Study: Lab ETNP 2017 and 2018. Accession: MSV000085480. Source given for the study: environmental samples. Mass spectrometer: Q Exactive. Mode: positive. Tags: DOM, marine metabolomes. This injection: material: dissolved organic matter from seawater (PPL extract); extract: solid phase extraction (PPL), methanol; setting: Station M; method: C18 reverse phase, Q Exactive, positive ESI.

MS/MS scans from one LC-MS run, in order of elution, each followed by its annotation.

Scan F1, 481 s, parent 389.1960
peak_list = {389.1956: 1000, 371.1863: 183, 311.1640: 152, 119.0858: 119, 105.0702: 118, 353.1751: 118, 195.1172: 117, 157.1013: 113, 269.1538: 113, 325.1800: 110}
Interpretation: The ion is C22H29O6+.
Peak formulas, by exact mass: 105.0702 C8H9+; 119.0858 C9H11+; 157.1013 C12H13+; 195.1172 C15H15+ (C7H14O6 lost); 269.1538 C18H21O2+ (C4H8O4 lost); 311.1640 C20H23O3+ (C2H6O3 lost); 325.1800 C21H25O3+ (CH2O2 + H2O lost); 353.1751 C22H25O4+ (2 H2O lost); 371.1863 C22H27O5+ (H2O lost); 389.1956 C22H29O6+ precursor

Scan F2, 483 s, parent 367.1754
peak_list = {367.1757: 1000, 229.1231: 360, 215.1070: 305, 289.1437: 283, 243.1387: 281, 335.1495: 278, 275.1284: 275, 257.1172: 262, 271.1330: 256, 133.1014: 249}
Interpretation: The ion is C19H27O7+.
Peak formulas, by exact mass: 133.1014 C10H13+; 215.1070 C14H15O2+ (C5H12O5 lost); 229.1231 C15H17O2+ (C4H10O5 lost); 243.1387 C16H19O2+ (C3H8O5 lost); 257.1172 C16H17O3+ (C3H10O4 lost); 271.1330 C17H19O3+ (C2H8O4 lost); 275.1284 C16H19O4+ (C3H8O3 lost); 289.1437 C17H21O4+ (C2H6O3 lost); 335.1495 C18H23O6+ (CH4O lost); 367.1757 C19H27O7+ precursor

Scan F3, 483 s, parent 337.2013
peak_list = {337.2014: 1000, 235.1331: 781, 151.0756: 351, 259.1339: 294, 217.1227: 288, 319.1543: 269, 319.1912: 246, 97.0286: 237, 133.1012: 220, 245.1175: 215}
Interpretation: The ion is C19H29O5+.
Peak formulas, by exact mass: 97.0286 C5H5O2+; 133.1012 C10H13+; 151.0756 C9H11O2+ (C10H18O3 lost); 217.1227 C14H17O2+ (C5H12O3 lost); 235.1331 C14H19O3+ (C5H10O2 lost); 259.1339 C16H19O3+ (C3H10O2 lost); 319.1912 C19H27O4+ (H2O lost); 337.2014 C19H29O5+ precursor

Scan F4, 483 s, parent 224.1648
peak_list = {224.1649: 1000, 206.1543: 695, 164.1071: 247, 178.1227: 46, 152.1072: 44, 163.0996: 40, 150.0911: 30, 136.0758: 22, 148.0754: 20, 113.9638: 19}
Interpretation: Likely formula C13H21NO2 ([M+H]+, ion C13H22NO2+).
Peak formulas, by exact mass: 150.0911 C9H12NO+ (C4H10O lost); 152.1072 C9H14NO+ (C4H8O lost); 164.1071 C10H14NO+ (C3H8O lost); 178.1227 C11H16NO+ (C2H6O lost); 206.1543 C13H20NO+ (H2O lost); 224.1649 C13H22NO2+ precursor

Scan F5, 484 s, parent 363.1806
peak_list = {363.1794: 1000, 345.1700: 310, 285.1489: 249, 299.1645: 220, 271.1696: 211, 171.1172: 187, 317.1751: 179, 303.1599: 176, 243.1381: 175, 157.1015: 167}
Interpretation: The ion is C20H27O6+.
Peak formulas, by exact mass: 157.1015 C12H13+; 171.1172 C13H15+ (C7H12O6 lost); 243.1381 C16H19O2+ (C4H8O4 lost); 271.1696 C18H23O2+ (C2H4O4 lost); 285.1489 C18H21O3+ (C2H6O3 lost); 299.1645 C19H23O3+ (CH2O2 + H2O lost); 303.1599 C18H23O4+ (C2H4O2 lost); 317.1751 C19H25O4+ (CH2O2 lost); 345.1700 C20H25O5+ (H2O lost); 363.1794 C20H27O6+ precursor

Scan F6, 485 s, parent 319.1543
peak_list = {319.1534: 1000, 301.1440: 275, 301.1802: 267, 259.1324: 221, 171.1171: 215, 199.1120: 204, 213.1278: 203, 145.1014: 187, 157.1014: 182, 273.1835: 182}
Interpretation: The ion is C18H23O5+.
Peak formulas, by exact mass: 157.1014 C12H13+ (C6H10O5 lost); 171.1171 C13H15+ (C5H8O5 lost); 199.1120 C14H15O+ (C4H8O4 lost); 213.1278 C15H17O+ (C3H6O4 lost); 259.1324 C16H19O3+ (C2H4O2 lost); 301.1440 C18H21O4+ (H2O lost); 319.1534 C18H23O5+ precursor

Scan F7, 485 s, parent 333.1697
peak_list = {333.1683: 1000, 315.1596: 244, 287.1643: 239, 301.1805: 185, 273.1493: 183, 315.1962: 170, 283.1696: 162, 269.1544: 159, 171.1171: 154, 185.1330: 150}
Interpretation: The ion is C19H25O5+.
Peak formulas, by exact mass: 171.1171 C13H15+ (C6H10O5 lost); 185.1330 C14H17+ (C5H8O5 lost); 269.1544 C18H21O2+ (CH2O2 + H2O lost); 273.1493 C17H21O3+ (C2H4O2 lost); 287.1643 C18H23O3+ (CH2O2 lost); 315.1596 C19H23O4+ (H2O lost); 333.1683 C19H25O5+ precursor

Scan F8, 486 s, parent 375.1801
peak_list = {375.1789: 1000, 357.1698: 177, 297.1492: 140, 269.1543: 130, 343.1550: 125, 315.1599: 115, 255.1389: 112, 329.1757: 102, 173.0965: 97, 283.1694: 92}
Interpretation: The ion is C21H27O6+.
Peak formulas, by exact mass: 173.0965 C12H13O+; 255.1389 C17H19O2+ (C4H8O4 lost); 269.1543 C18H21O2+ (C3H6O4 lost); 283.1694 C19H23O2+ (C2H4O4 lost); 297.1492 C19H21O3+ (C2H6O3 lost); 315.1599 C19H23O4+ (C2H4O2 lost); 329.1757 C20H25O4+ (CH2O2 lost); 343.1550 C20H23O5+ (CH4O lost); 357.1698 C21H25O5+ (H2O lost); 375.1789 C21H27O6+ precursor

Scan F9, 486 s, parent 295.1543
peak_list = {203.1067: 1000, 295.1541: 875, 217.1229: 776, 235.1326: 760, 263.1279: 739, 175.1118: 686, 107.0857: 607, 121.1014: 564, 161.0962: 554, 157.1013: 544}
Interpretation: The ion is C16H23O5+.
Peak formulas, by exact mass: 107.0857 C8H11+ (C8H12O5 lost); 121.1014 C9H13+ (C7H10O5 lost); 157.1013 C12H13+ (C4H10O5 lost); 161.0962 C11H13O+ (C5H10O4 lost); 175.1118 C12H15O+ (C4H8O4 lost); 203.1067 C13H15O2+ (C3H8O3 lost); 217.1229 C14H17O2+ (C2H6O3 lost); 235.1326 C14H19O3+ (C2H4O2 lost); 263.1279 C15H19O4+ (CH4O lost); 295.1541 C16H23O5+ precursor

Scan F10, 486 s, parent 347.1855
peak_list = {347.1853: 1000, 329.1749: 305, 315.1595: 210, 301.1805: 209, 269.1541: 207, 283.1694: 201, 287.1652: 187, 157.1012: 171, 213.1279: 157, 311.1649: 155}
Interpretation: The ion is C20H27O5+.
Peak formulas, by exact mass: 157.1012 C12H13+ (C8H14O5 lost); 213.1279 C15H17O+ (C5H10O4 lost); 269.1541 C18H21O2+ (C2H6O3 lost); 283.1694 C19H23O2+ (CH2O2 + H2O lost); 287.1652 C18H23O3+ (C2H4O2 lost); 301.1805 C19H25O3+ (CH2O2 lost); 311.1649 C20H23O3+ (2 H2O lost); 315.1595 C19H23O4+ (CH4O lost); 329.1749 C20H25O4+ (H2O lost); 347.1853 C20H27O5+ precursor

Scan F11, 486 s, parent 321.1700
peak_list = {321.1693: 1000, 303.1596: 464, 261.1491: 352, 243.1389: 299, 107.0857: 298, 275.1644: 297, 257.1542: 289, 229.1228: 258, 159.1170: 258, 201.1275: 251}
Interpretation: Likely formula C18H24O5 ([M+H]+, ion C18H25O5+).
Peak formulas, by exact mass: 107.0857 C8H11+; 159.1170 C12H15+ (C6H10O5 lost); 201.1275 C14H17O+ (C4H8O4 lost); 229.1228 C15H17O2+ (C3H8O3 lost); 243.1389 C16H19O2+ (C2H6O3 lost); 257.1542 C17H21O2+ (CH2O2 + H2O lost); 261.1491 C16H21O3+ (C2H4O2 lost); 275.1644 C17H23O3+ (CH2O2 lost); 303.1596 C18H23O4+ (H2O lost); 321.1693 C18H25O5+ precursor

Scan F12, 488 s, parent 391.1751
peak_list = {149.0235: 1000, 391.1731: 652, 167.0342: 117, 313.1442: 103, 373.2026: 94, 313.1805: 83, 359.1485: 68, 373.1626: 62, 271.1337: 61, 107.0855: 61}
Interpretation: Unknown.

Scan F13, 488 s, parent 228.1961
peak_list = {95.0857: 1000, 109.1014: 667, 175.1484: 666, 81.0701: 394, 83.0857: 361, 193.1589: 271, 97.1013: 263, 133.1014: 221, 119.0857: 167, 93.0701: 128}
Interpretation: The ion is C13H26NO2+. Class: Fatty Acyls.
Peak formulas, by exact mass: 81.0701 C6H9+ (C7H17NO2 lost); 83.0857 C6H11+ (C7H15NO2 lost); 93.0701 C7H9+ (C6H17NO2 lost); 95.0857 C7H11+ (C6H15NO2 lost); 97.1013 C7H13+ (C6H13NO2 lost); 109.1014 C8H13+ (C5H13NO2 lost); 119.0857 C9H11+ (C4H15NO2 lost); 133.1014 C10H13+ (C3H13NO2 lost); 175.1484 C13H19+ (2 H2O + NH3 lost); 193.1589 C13H21O+ (H2O + NH3 lost)

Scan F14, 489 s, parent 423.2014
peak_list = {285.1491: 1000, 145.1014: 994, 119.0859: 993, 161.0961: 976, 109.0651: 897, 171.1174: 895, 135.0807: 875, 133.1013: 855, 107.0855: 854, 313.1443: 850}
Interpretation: Not annotated.

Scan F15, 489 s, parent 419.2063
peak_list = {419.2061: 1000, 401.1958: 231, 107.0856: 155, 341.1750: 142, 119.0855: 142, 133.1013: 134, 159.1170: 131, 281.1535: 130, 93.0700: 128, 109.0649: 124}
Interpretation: The ion is C23H31O7+.
Peak formulas, by exact mass: 93.0700 C7H9+; 107.0856 C8H11+; 109.0649 C7H9O+; 119.0855 C9H11+; 133.1013 C10H13+; 159.1170 C12H15+; 281.1535 C19H21O2+ (C4H10O5 lost); 341.1750 C21H25O4+ (C2H6O3 lost); 401.1958 C23H29O6+ (H2O lost); 419.2061 C23H31O7+ precursor

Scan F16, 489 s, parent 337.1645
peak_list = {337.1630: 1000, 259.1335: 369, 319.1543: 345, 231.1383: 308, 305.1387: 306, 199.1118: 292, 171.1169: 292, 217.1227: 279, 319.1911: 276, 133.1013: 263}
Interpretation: The ion is C18H25O6+.
Peak formulas, by exact mass: 133.1013 C10H13+; 171.1169 C13H15+ (C5H10O6 lost); 199.1118 C14H15O+ (C4H10O5 lost); 217.1227 C14H17O2+ (C4H8O4 lost); 231.1383 C15H19O2+ (C3H6O4 lost); 259.1335 C16H19O3+ (C2H6O3 lost); 305.1387 C17H21O5+ (CH4O lost); 319.1543 C18H23O5+ (H2O lost); 337.1630 C18H25O6+ precursor

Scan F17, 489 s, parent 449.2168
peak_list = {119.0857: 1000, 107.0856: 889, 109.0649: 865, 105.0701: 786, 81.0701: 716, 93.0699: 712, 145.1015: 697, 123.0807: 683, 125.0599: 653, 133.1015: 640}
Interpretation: Likely formula C24H32O8 ([M+H]+, ion C24H33O8+).
Peak formulas, by exact mass: 81.0701 C6H9+; 93.0699 C7H9+; 105.0701 C8H9+; 107.0856 C8H11+; 109.0649 C7H9O+; 119.0857 C9H11+; 123.0807 C8H11O+; 125.0599 C7H9O2+; 133.1015 C10H13+

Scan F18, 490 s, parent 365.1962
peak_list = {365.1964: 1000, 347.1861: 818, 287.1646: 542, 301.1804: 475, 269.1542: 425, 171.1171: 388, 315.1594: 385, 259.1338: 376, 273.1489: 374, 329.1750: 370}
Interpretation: The ion is C20H29O6+.
Peak formulas, by exact mass: 171.1171 C13H15+ (C7H14O6 lost); 259.1338 C16H19O3+ (C4H10O3 lost); 269.1542 C18H21O2+ (C2H8O4 lost); 273.1489 C17H21O3+ (C3H8O3 lost); 287.1646 C18H23O3+ (C2H6O3 lost); 301.1804 C19H25O3+ (CH2O2 + H2O lost); 315.1594 C19H23O4+ (CH6O2 lost); 329.1750 C20H25O4+ (2 H2O lost); 347.1861 C20H27O5+ (H2O lost); 365.1964 C20H29O6+ precursor

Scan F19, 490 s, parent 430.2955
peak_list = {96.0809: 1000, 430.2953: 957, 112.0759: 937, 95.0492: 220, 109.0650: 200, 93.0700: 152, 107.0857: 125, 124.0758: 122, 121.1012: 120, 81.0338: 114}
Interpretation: The ion is C26H40NO4+.
Peak formulas, by exact mass: 81.0338 C5H5O+; 93.0700 C7H9+; 95.0492 C6H7O+; 96.0809 C6H10N+; 107.0857 C8H11+; 109.0650 C7H9O+; 112.0759 C6H10NO+; 121.1012 C9H13+; 124.0758 C7H10NO+; 430.2953 C26H40NO4+ precursor

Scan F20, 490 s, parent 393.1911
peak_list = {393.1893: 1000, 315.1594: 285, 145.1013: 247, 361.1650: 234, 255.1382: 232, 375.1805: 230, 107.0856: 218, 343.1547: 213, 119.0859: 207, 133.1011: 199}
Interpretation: Likely formula C21H28O7 ([M+H]+, ion C21H29O7+).
Peak formulas, by exact mass: 107.0856 C8H11+; 119.0859 C9H11+; 133.1011 C10H13+; 255.1382 C17H19O2+ (C4H10O5 lost); 315.1594 C19H23O4+ (C2H6O3 lost); 343.1547 C20H23O5+ (CH6O2 lost); 361.1650 C20H25O6+ (CH4O lost); 375.1805 C21H27O6+ (H2O lost); 393.1893 C21H29O7+ precursor

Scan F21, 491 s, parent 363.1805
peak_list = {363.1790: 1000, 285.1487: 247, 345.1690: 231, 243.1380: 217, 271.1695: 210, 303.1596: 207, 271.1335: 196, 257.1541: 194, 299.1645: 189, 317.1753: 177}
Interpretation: The ion is C20H27O6+.
Peak formulas, by exact mass: 243.1380 C16H19O2+ (C4H8O4 lost); 257.1541 C17H21O2+ (C3H6O4 lost); 271.1335 C17H19O3+ (C3H8O3 lost); 271.1695 C18H23O2+ (C2H4O4 lost); 285.1487 C18H21O3+ (C2H6O3 lost); 299.1645 C19H23O3+ (CH2O2 + H2O lost); 303.1596 C18H23O4+ (C2H4O2 lost); 317.1753 C19H25O4+ (CH2O2 lost); 345.1690 C20H25O5+ (H2O lost); 363.1790 C20H27O6+ precursor

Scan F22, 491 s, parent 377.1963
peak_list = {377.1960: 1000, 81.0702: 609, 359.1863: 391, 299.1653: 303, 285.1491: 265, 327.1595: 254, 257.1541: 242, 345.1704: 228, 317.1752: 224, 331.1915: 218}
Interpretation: The ion is C21H29O6+.
Peak formulas, by exact mass: 81.0702 C6H9+; 257.1541 C17H21O2+ (C4H8O4 lost); 285.1491 C18H21O3+ (C3H8O3 lost); 299.1653 C19H23O3+ (C2H6O3 lost); 317.1752 C19H25O4+ (C2H4O2 lost); 327.1595 C20H23O4+ (CH6O2 lost); 331.1915 C20H27O4+ (CH2O2 lost); 345.1704 C20H25O5+ (CH4O lost); 359.1863 C21H27O5+ (H2O lost); 377.1960 C21H29O6+ precursor

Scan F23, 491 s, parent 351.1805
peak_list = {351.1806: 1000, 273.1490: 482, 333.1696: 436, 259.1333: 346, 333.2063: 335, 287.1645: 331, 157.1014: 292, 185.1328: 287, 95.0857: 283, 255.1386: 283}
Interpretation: Likely formula C19H26O6 ([M+H]+, ion C19H27O6+).
Peak formulas, by exact mass: 95.0857 C7H11+; 157.1014 C12H13+ (C7H14O6 lost); 185.1328 C14H17+ (C5H10O6 lost); 255.1386 C17H19O2+ (C2H8O4 lost); 259.1333 C16H19O3+ (C3H8O3 lost); 273.1490 C17H21O3+ (C2H6O3 lost); 287.1645 C18H23O3+ (CH2O2 + H2O lost); 333.1696 C19H25O5+ (H2O lost); 351.1806 C19H27O6+ precursor

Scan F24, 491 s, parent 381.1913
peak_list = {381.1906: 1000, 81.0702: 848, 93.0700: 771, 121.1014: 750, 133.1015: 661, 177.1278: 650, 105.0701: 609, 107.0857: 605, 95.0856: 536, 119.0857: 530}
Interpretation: Likely formula C20H28O7 ([M+H]+, ion C20H29O7+).
Peak formulas, by exact mass: 81.0702 C6H9+; 93.0700 C7H9+; 95.0856 C7H11+; 105.0701 C8H9+; 107.0857 C8H11+; 119.0857 C9H11+; 121.1014 C9H13+; 133.1015 C10H13+; 177.1278 C12H17O+; 381.1906 C20H29O7+ precursor

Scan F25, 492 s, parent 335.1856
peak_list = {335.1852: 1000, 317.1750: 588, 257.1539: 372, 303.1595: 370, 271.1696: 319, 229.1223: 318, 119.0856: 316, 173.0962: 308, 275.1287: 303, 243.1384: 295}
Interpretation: The ion is C19H27O5+.
Peak formulas, by exact mass: 119.0856 C9H11+; 173.0962 C12H13O+ (C7H14O4 lost); 229.1223 C15H17O2+ (C4H10O3 lost); 243.1384 C16H19O2+ (C3H8O3 lost); 257.1539 C17H21O2+ (C2H6O3 lost); 271.1696 C18H23O2+ (CH2O2 + H2O lost); 275.1287 C16H19O4+ (C3H8O lost); 303.1595 C18H23O4+ (CH4O lost); 317.1750 C19H25O4+ (H2O lost); 335.1852 C19H27O5+ precursor

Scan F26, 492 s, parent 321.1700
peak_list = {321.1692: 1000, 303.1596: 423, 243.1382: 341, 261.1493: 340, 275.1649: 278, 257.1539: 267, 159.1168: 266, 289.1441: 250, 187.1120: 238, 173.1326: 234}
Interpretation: Likely formula C18H24O5 ([M+H]+, ion C18H25O5+).
Peak formulas, by exact mass: 159.1168 C12H15+ (C6H10O5 lost); 173.1326 C13H17+ (C5H8O5 lost); 187.1120 C13H15O+ (C5H10O4 lost); 243.1382 C16H19O2+ (C2H6O3 lost); 257.1539 C17H21O2+ (CH2O2 + H2O lost); 261.1493 C16H21O3+ (C2H4O2 lost); 275.1649 C17H23O3+ (CH2O2 lost); 289.1441 C17H21O4+ (CH4O lost); 303.1596 C18H23O4+ (H2O lost); 321.1692 C18H25O5+ precursor

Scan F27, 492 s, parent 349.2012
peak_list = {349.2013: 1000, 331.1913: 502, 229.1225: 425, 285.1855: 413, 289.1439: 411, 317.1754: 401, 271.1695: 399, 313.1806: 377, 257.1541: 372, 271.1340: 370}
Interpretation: The ion is C20H29O5+.
Peak formulas, by exact mass: 229.1225 C15H17O2+ (C5H12O3 lost); 257.1541 C17H21O2+ (C3H8O3 lost); 271.1340 C17H19O3+ (C3H10O2 lost); 271.1695 C18H23O2+ (C2H6O3 lost); 285.1855 C19H25O2+ (CH2O2 + H2O lost); 289.1439 C17H21O4+ (C3H8O lost); 313.1806 C20H25O3+ (2 H2O lost); 317.1754 C19H25O4+ (CH4O lost); 331.1913 C20H27O4+ (H2O lost); 349.2013 C20H29O5+ precursor

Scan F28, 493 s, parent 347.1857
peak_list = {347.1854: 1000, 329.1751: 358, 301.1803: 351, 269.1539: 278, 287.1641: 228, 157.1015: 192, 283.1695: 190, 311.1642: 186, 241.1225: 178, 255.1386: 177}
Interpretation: The ion is C20H27O5+.
Peak formulas, by exact mass: 157.1015 C12H13+ (C8H14O5 lost); 241.1225 C16H17O2+ (C4H10O3 lost); 255.1386 C17H19O2+ (C3H8O3 lost); 269.1539 C18H21O2+ (C2H6O3 lost); 283.1695 C19H23O2+ (CH2O2 + H2O lost); 287.1641 C18H23O3+ (C2H4O2 lost); 301.1803 C19H25O3+ (CH2O2 lost); 311.1642 C20H23O3+ (2 H2O lost); 329.1751 C20H25O4+ (H2O lost); 347.1854 C20H27O5+ precursor

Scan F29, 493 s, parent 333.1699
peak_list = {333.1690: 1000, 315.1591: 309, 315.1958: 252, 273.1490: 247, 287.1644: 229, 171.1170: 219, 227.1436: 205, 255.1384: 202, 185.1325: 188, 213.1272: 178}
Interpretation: The ion is C19H25O5+.
Peak formulas, by exact mass: 171.1170 C13H15+ (C6H10O5 lost); 185.1325 C14H17+ (C5H8O5 lost); 213.1272 C15H17O+ (C4H8O4 lost); 227.1436 C16H19O+ (C3H6O4 lost); 255.1384 C17H19O2+ (C2H6O3 lost); 273.1490 C17H21O3+ (C2H4O2 lost); 287.1644 C18H23O3+ (CH2O2 lost); 315.1591 C19H23O4+ (H2O lost); 333.1690 C19H25O5+ precursor

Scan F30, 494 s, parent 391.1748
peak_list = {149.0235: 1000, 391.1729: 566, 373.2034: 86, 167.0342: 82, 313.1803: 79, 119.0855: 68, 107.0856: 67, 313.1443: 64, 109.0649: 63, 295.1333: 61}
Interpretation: Unassigned.

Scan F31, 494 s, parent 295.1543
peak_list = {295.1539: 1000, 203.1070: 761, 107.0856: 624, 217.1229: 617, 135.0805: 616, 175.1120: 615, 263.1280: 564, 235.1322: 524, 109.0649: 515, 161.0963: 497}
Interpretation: Likely formula C16H22O5 ([M+H]+, ion C16H23O5+).
Peak formulas, by exact mass: 107.0856 C8H11+ (C8H12O5 lost); 109.0649 C7H9O+ (C9H14O4 lost); 135.0805 C9H11O+ (C7H12O4 lost); 161.0963 C11H13O+ (C5H10O4 lost); 175.1120 C12H15O+ (C4H8O4 lost); 203.1070 C13H15O2+ (C3H8O3 lost); 217.1229 C14H17O2+ (C2H6O3 lost); 235.1322 C14H19O3+ (C2H4O2 lost); 263.1280 C15H19O4+ (CH4O lost); 295.1539 C16H23O5+ precursor

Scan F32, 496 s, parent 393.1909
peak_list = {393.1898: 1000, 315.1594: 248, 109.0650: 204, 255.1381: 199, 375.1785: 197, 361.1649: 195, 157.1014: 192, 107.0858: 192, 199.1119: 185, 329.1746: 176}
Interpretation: Likely formula C21H28O7 ([M+H]+, ion C21H29O7+).
Peak formulas, by exact mass: 107.0858 C8H11+; 109.0650 C7H9O+; 157.1014 C12H13+; 199.1119 C14H15O+ (C7H14O6 lost); 255.1381 C17H19O2+ (C4H10O5 lost); 315.1594 C19H23O4+ (C2H6O3 lost); 329.1746 C20H25O4+ (CH2O2 + H2O lost); 361.1649 C20H25O6+ (CH4O lost); 393.1898 C21H29O7+ precursor

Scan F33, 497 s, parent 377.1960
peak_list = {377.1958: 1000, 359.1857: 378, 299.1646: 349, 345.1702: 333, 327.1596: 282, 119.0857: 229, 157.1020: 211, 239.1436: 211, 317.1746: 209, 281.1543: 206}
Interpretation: The ion is C21H29O6+. Class: Prenol lipids.
Peak formulas, by exact mass: 119.0857 C9H11+; 157.1020 C12H13+; 239.1436 C17H19O+ (C4H10O5 lost); 281.1543 C19H21O2+ (C2H8O4 lost); 299.1646 C19H23O3+ (C2H6O3 lost); 317.1746 C19H25O4+ (C2H4O2 lost); 327.1596 C20H23O4+ (CH6O2 lost); 345.1702 C20H25O5+ (CH4O lost); 359.1857 C21H27O5+ (H2O lost); 377.1958 C21H29O6+ precursor

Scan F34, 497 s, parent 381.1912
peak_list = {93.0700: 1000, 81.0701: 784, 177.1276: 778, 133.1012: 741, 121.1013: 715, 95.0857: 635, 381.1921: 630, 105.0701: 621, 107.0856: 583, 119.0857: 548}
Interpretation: Best ion formula, uncertain: C20H29O7+.
Peak formulas, by exact mass: 81.0701 C6H9+; 93.0700 C7H9+; 95.0857 C7H11+; 105.0701 C8H9+; 107.0856 C8H11+; 119.0857 C9H11+; 121.1013 C9H13+; 133.1012 C10H13+; 177.1276 C12H17O+; 381.1921 C20H29O7+ precursor

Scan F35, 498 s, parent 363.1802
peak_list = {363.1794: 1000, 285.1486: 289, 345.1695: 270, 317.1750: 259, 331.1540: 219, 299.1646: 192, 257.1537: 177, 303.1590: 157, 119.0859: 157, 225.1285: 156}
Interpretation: The ion is C20H27O6+.
Peak formulas, by exact mass: 119.0859 C9H11+; 225.1285 C16H17O+ (C4H10O5 lost); 257.1537 C17H21O2+ (C3H6O4 lost); 285.1486 C18H21O3+ (C2H6O3 lost); 299.1646 C19H23O3+ (CH2O2 + H2O lost); 303.1590 C18H23O4+ (C2H4O2 lost); 317.1750 C19H25O4+ (CH2O2 lost); 331.1540 C19H23O5+ (CH4O lost); 345.1695 C20H25O5+ (H2O lost); 363.1794 C20H27O6+ precursor

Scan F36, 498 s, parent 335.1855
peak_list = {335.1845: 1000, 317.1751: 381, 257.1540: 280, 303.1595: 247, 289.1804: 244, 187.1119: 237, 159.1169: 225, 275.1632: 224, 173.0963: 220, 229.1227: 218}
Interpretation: The ion is C19H27O5+.
Peak formulas, by exact mass: 159.1169 C12H15+ (C7H12O5 lost); 173.0963 C12H13O+ (C7H14O4 lost); 187.1119 C13H15O+ (C6H12O4 lost); 229.1227 C15H17O2+ (C4H10O3 lost); 257.1540 C17H21O2+ (C2H6O3 lost); 289.1804 C18H25O3+ (CH2O2 lost); 303.1595 C18H23O4+ (CH4O lost); 317.1751 C19H25O4+ (H2O lost); 335.1845 C19H27O5+ precursor

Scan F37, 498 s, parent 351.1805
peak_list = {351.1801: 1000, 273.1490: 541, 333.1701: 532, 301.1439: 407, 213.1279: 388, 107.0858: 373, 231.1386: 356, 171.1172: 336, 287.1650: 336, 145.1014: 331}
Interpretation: Likely formula C19H26O6 ([M+H]+, ion C19H27O6+).
Peak formulas, by exact mass: 107.0858 C8H11+; 171.1172 C13H15+ (C6H12O6 lost); 213.1279 C15H17O+ (C4H10O5 lost); 231.1386 C15H19O2+ (C4H8O4 lost); 273.1490 C17H21O3+ (C2H6O3 lost); 287.1650 C18H23O3+ (CH2O2 + H2O lost); 301.1439 C18H21O4+ (CH6O2 lost); 333.1701 C19H25O5+ (H2O lost); 351.1801 C19H27O6+ precursor

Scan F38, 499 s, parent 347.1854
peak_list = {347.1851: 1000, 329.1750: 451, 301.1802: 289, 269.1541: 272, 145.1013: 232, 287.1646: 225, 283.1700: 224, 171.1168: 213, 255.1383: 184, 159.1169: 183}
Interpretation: The ion is C20H27O5+.
Peak formulas, by exact mass: 159.1169 C12H15+ (C8H12O5 lost); 171.1168 C13H15+ (C7H12O5 lost); 255.1383 C17H19O2+ (C3H8O3 lost); 269.1541 C18H21O2+ (C2H6O3 lost); 283.1700 C19H23O2+ (CH2O2 + H2O lost); 287.1646 C18H23O3+ (C2H4O2 lost); 301.1802 C19H25O3+ (CH2O2 lost); 329.1750 C20H25O4+ (H2O lost); 347.1851 C20H27O5+ precursor
